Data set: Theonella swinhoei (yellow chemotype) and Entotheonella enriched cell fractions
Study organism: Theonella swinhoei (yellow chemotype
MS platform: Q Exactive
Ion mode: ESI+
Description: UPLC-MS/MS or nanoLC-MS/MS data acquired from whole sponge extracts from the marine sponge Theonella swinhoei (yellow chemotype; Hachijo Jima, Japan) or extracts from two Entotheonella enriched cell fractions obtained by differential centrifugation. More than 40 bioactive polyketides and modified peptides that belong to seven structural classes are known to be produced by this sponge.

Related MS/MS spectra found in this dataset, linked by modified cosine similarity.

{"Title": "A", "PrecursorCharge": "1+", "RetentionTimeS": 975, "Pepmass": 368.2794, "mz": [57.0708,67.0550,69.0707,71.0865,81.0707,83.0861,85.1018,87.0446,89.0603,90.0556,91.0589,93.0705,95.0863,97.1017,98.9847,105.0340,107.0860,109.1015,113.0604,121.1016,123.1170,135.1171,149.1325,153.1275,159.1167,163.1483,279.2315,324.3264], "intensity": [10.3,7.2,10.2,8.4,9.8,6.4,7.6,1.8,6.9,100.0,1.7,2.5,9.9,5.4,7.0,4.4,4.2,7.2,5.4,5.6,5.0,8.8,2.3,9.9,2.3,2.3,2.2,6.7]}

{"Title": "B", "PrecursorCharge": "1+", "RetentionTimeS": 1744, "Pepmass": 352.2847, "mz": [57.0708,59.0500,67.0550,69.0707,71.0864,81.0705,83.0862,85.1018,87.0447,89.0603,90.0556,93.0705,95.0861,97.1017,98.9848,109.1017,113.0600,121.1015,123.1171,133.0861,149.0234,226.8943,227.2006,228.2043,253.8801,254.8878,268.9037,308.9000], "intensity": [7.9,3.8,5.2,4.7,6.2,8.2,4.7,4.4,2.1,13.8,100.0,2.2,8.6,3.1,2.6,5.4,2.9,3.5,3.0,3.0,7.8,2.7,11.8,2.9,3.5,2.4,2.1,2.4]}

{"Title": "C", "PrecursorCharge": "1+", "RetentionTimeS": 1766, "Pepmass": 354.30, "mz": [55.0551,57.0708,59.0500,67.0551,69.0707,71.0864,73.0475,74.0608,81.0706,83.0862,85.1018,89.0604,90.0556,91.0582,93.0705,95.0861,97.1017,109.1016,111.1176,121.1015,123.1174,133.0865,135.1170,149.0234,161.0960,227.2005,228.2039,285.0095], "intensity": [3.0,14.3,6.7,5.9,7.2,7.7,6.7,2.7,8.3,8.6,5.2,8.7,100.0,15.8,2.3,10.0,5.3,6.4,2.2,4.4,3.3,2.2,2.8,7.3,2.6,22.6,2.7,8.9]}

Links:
C vs B: delta m/z 2.0153, +H2
A vs B: delta m/z 15.9948, +O

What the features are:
B: Tentative: FA 18:2 amide of alanine (C21H37NO3, [M+H]+).
C: Tentative: FA 18:1 amide of sarcosine (C21H39NO3, [M+H]+). Could also be FA 18:1 amide of alanine.
A: Main product ions: 95.0863 C7H11+, 90.0556 C3H8NO2+, 69.0707 C5H9+, 57.0708 C4H9+. Composition C21H38NO4+; not identified further. (p = 1.00)
